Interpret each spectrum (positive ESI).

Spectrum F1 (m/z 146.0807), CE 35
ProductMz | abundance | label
146.0809 | 13 | precursor
126.0132 | 8 | 
122.9689 | 9 | 
107.0281 | 10 | 
101.0593 | 23 | C5H9O2+ (CH3NO lost)
87.0630 | 39 | 
86.0596 | 100 | C4H8NO+ (C2H4O2 lost)
84.0805 | 20 | C5H10N+ (CH2O3 lost)
68.0491 | 48 | C4H6N+ (C2H6O3 lost)
62.9287 | 19 | 
59.0488 | 12 | C3H7O+ (C3H5NO2 lost)
58.0649 | 16 | C3H8N+ (C3H4O3 lost)
55.0539 | 56 | C4H7+ (C2H5NO3 lost)
Result: C6H12NO3+; most likely C6H11NO3 as [M+H]+. No structure assigned. (p = 0.95). Retention time: 5.9 min.
Ranked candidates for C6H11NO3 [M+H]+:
43% COC(=O)C1CC(O)CN1
57% not listed

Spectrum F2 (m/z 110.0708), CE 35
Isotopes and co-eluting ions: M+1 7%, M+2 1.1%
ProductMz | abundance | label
110.0708 | 47 | precursor
93.0443 | 100 | C5H5N2+ (NH3 lost)
68.0491 | 61 | C4H6N+ (CH2N2 lost)
Result: C5H8N3+; most likely C5H7N3 as [M+H]+. No structure assigned. (p = 0.99). Retention time: 5.6 min.
Ranked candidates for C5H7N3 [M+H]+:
15% Brunfelsamidine (Pyrrole-3-carboxamidine), NC(N)=C1C=CN=C1
4% 5-imino-4-methylpyrrol-2-amine, CC1=CC(N)=NC1=N
3% pyrrole-1-carboximidamide, N=C(N)n1cccc1
78% not listed

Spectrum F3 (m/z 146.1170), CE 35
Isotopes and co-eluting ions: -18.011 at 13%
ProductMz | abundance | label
146.1171 | 39 | precursor
128.1066 | 15 | C7H14NO+ (H2O lost)
122.9687 | 11 | 
121.9659 | 9 | 
116.0406 | 8 | 
107.0070 | 7 | 
101.0593 | 32 | C5H9O2+ (C2H7N lost)
87.0657 | 8 | 
87.0630 | 35 | 
86.0597 | 100 | C4H8NO+ (C3H8O lost)
84.0804 | 23 | C5H10N+ (C2H6O2 lost)
83.0487 | 12 | C5H7O+ (C2H9NO lost)
68.0491 | 49 | C4H6N+ (C3H10O2 lost)
62.9287 | 22 | 
59.0489 | 20 | C3H7O+ (C4H9NO lost)
58.0649 | 10 | C3H8N+ (C4H8O2 lost)
56.0119 | 8 | C2H2NO+ (C5H14O lost)
55.0539 | 77 | C4H7+ (C3H9NO2 lost)
Result: The ion is C7H16NO2+. (p = 1.00). Retention time: 5.8 min.

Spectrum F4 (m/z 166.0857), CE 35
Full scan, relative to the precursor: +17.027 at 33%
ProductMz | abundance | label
166.0856 | 100 | precursor
157.9989 | 5 | 
148.0751 | 12 | C9H10NO+ (H2O lost)
135.0912 | 6 | 
124.0864 | 12 | 
121.0881 | 52 | C8H11N+•
121.0752 | 7 | 
120.0802 | 33 | C8H10N+ (CH2O2 lost)
51.0595 | 5 | 
Result: The ion is C9H12NO2+. (p = 0.99). Retention time: 5.7 min.

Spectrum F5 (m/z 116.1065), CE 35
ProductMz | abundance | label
116.1065 | 100 | precursor
88.0754 | 7 | C4H10NO+ (C2H4 lost)
70.0647 | 17 | C4H8N+ (C2H6O lost)
65.9340 | 3 | 
58.0648 | 20 | C3H8N+ (C3H6O lost)
57.9985 | 3 | 
57.0569 | 4 | 
52.9230 | 4 | 
Result: The ion is C6H14NO+. (p = 1.00). Retention time: 5.5 min.

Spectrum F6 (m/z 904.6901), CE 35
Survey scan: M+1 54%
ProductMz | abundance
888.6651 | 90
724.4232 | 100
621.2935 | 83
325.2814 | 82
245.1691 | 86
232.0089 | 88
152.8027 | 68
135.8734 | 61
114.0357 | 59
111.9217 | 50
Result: No confident match or formula. Retention time: 5.6 min.

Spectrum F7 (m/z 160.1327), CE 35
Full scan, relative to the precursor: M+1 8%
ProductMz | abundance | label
160.1326 | 100 | precursor
101.0592 | 65 | C5H9O2+ (C3H9N lost)
83.0487 | 12 | C5H7O+ (C3H11NO lost)
60.0804 | 60 | C3H10N+
59.0488 | 17 | C3H7O+
58.0648 | 4 | C3H8N+
55.0539 | 78 | C4H7+
Result: The ion is C8H18NO2+. Possibly formed in the source. (p = 1.00). Retention time: 5.3 min.

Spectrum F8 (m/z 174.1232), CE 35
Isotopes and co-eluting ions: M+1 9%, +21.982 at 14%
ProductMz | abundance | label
174.1230 | 100 | precursor
118.0857 | 16 | C5H12NO2+ (C2H4N2 lost)
116.0490 | 7 | 
110.9153 | 7 | 
101.0592 | 54 | C5H9O2+ (C2H7N3 lost)
100.0751 | 18 | C5H10NO+ (C2H6N2O lost)
88.0433 | 7 | 
82.0647 | 7 | C5H8N+ (C2H8N2O2 lost)
77.9353 | 7 | 
59.0487 | 11 | 
57.0444 | 35 | C2H5N2+
56.0491 | 10 | C3H6N+
55.0538 | 43 | C4H7+
Result: C7H16N3O2+; most likely C7H15N3O2 as [M+H]+. No structure assigned. (p = 0.98). Retention time: 5.4 min.
Ranked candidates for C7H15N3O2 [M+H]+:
36% 5-[(N'-methylcarbamimidoyl)amino]pentanoic acid, CN=C(N)NCCCCC(=O)O
64% not listed

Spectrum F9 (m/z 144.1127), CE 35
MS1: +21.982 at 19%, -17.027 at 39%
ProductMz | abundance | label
144.1125 | 100 | precursor
126.1020 | 20 | C6H12N3+ (H2O lost)
114.1322 | 11 | 
102.0907 | 12 | C5H12NO+ (CH2N2 lost)
98.0960 | 12 | 
74.0709 | 77 | 
71.0488 | 27 | C4H7O+ (C2H7N3 lost)
57.0444 | 32 | C2H5N2+ (C4H9NO lost)
53.9969 | 11 | C2NO+ (C4H14N2 lost)
Result: C6H14N3O+; most likely C6H13N3O as [M+H]+. No structure assigned. (p = 0.94). Retention time: 5.5 min.

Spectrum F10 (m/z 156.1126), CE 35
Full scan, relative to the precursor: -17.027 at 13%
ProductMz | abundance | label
156.1125 | 100 | precursor
138.1019 | 70 | C7H12N3+ (H2O lost)
111.0911 | 21 | C6H11N2+ (CH3NO lost)
95.0599 | 11 | C5H7N2+ (C2H7NO lost)
83.1158 | 10 | 
70.0647 | 90 | C4H8N+ (C3H6N2O lost)
58.0648 | 32 | C3H8N+ (C4H6N2O lost)
Result: C7H14N3O+; most likely C7H13N3O as [M+H]+. No structure assigned. (p = 0.81). Retention time: 5.5 min.

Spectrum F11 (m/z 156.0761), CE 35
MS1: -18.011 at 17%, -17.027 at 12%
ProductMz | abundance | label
156.0760 | 13 | precursor
137.1327 | 7 | 
136.9163 | 6 | 
128.0813 | 55 | C5H10N3O+ (CO lost)
111.0913 | 16 | 
111.0547 | 18 | C5H7N2O+ (CH3NO lost)
98.0055 | 8 | 
92.9534 | 6 | 
86.0596 | 100 | C4H8NO+ (C2H2N2O lost)
83.0601 | 13 | C4H7N2+ (C2H3NO2 lost)
69.0332 | 13 | C4H5O+ (C2H5N3O lost)
58.0649 | 20 | C3H8N+ (C3H2N2O2 lost)
Result: The ion is C6H10N3O2+. (p = 1.00). Retention time: 5.7 min.

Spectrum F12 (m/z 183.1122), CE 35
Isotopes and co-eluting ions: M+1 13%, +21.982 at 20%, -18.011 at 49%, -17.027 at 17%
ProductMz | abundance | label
183.1119 | 49 | precursor
178.8034 | 5 | 
165.1016 | 47 | C9H13N2O+ (H2O lost)
138.1704 | 5 | 
124.0942 | 10 | 
123.0911 | 100 | C7H11N2+ (C2H4O2 lost)
113.9974 | 7 | 
113.9632 | 11 | 
Result: The ion is C9H15N2O2+. (p = 0.95). Retention time: 5.4 min.

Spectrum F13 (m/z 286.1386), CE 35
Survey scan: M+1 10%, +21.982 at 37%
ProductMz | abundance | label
187.1070 | 44 | C8H15N2O3+ (C4H5NO2 lost)
70.0648 | 100 | C4H8N+
Result: The ion is C12H20N3O5+. (p = 0.99). Retention time: 5.7 min.

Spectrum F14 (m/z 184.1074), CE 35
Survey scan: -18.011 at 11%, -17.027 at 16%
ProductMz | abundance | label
184.1073 | 76 | precursor
168.0041 | 8 | 
167.9850 | 8 | 
145.0720 | 7 | 
104.1064 | 8 | 
84.0552 | 100 | C3H6N3+
59.0490 | 7 | C3H7O+
55.0539 | 39 | C4H7+
Result: The ion is C8H14N3O2+. (p = 1.00). Retention time: 5.6 min.

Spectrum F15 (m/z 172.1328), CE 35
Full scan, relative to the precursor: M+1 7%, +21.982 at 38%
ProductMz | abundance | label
172.1326 | 100 | precursor
164.0906 | 1 | 
148.0642 | 1 | 
98.0960 | 4 | C6H12N+ (C3H6O2 lost)
71.0487 | 2 | C4H7O+
70.0647 | 4 | C4H8N+
58.0648 | 19 | C3H8N+
57.0887 | 1 | 
56.0374 | 1 | 
Result: The ion is C9H18NO2+. (p = 1.00). Retention time: 5.8 min.
Ranked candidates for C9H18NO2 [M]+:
13% (1,1-dimethylpiperidin-1-ium-4-yl) acetate, CC(=O)OC1CC[N+](C)(C)CC1
87% not listed

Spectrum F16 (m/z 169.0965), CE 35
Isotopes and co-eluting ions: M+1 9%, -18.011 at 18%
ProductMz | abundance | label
169.0966 | 33 | precursor
151.0860 | 100 | C8H11N2O+ (H2O lost)
123.0911 | 85 | C7H11N2+ (CH2O2 lost)
109.0755 | 23 | C6H9N2+ (C2H4O2 lost)
108.0677 | 4 | 
96.0678 | 9 | 
95.0599 | 16 | C5H7N2+ (C3H6O2 lost)
82.0648 | 7 | C5H8N+ (C3H5NO2 lost)
81.0443 | 12 | C4H5N2+ (C4H8O2 lost)
70.0649 | 6 | C4H8N+ (C4H5NO2 lost)
Result: C8H13N2O2+; most likely C8H12N2O2 as [M+H]+. No structure assigned. (p = 0.99). Retention time: 5.8 min.
Ranked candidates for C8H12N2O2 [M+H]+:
17% 4-(1-methylimidazol-4-yl)butanoic acid, Cn1cnc(CCCC(=O)O)c1
9% 4-(1-methylimidazol-2-yl)butanoic acid, Cn1ccnc1CCCC(=O)O
74% not listed

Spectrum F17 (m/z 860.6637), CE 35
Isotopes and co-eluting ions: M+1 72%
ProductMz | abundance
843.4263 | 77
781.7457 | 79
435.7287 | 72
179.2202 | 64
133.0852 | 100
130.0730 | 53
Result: Unassigned. Retention time: 5.5 min.

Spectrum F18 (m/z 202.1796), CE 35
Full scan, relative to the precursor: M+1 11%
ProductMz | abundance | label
202.1793 | 89 | precursor
123.1161 | 4 | C9H15+ (C2H9NO2 lost)
102.0908 | 100 | C5H12NO+
85.0643 | 14 | C5H9O+
84.0802 | 9 | C5H10N+ tetrahydropyridinium (piperidine type)
81.0695 | 5 | C6H9+
62.0596 | 35 | C2H8NO+
57.0695 | 7 | C4H9+
Result: Putatively 4-Hydroxy-1-(2-hydroxyethyl)-2,2,6,6-tetramethylpiperidine (C11H23NO2, [M+H]+): CC1(C)CC(O)CC(C)(C)N1CCO. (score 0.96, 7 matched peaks). Retention time: 5.8 min.

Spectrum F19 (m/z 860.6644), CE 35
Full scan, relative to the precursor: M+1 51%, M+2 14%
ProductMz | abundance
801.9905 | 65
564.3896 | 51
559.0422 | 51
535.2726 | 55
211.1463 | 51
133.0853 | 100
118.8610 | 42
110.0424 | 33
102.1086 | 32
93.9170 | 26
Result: Not annotated. Retention time: 5.6 min.

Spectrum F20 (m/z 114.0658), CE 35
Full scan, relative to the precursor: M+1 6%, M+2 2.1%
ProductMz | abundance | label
114.0656 | 100 | precursor
86.0709 | 45 | C3H8N3+ (CO lost)
57.0444 | 100 | C2H5N2+ (C2H3NO lost)
Result: C4H8N3O+; most likely C4H7N3O as [M+H]+. No structure assigned. (p = 0.96). Retention time: 5.3 min.
Ranked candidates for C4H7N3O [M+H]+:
12% 2-amino-3-methylimidazol-4-ol, Cn1c(O)cnc1N
5% Creatinine, CN1CC(=O)NC1=N
83% not listed

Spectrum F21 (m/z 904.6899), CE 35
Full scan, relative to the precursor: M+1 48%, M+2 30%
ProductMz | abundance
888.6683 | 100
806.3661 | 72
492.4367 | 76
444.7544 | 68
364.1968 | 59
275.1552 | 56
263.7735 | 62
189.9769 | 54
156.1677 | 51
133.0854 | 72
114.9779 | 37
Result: Unassigned. Retention time: 5.2 min.

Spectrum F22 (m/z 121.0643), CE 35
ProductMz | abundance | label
121.0643 | 100 | precursor
105.0443 | 23 | 
103.0538 | 84 | C8H7+ (H2O lost)
95.0487 | 92 | C6H7O+ (C2H2 lost)
95.0458 | 12 | 
93.0695 | 23 | C7H9+ (CO lost)
91.0538 | 35 | C7H7+ (CH2O lost)
77.0384 | 28 | C6H5+ (C2H4O lost)
64.0565 | 12 | 
61.9765 | 13 | 
57.0206 | 12 | 
Result: The ion is C8H9O+. (p = 1.00). Retention time: 5.4 min.

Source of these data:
Source: Homo sapiens
Mass spectrometer: Obitrap ID-X Tribrid
Study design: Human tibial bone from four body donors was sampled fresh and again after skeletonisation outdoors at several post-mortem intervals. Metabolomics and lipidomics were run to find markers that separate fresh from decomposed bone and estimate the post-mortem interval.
Sample: decomposition stage: Skeletonised; method: HILIC, positive ESI, metabolomics; clinical group: deceased body donor; material: tibial bone; time: 219 days post-mortem
Title: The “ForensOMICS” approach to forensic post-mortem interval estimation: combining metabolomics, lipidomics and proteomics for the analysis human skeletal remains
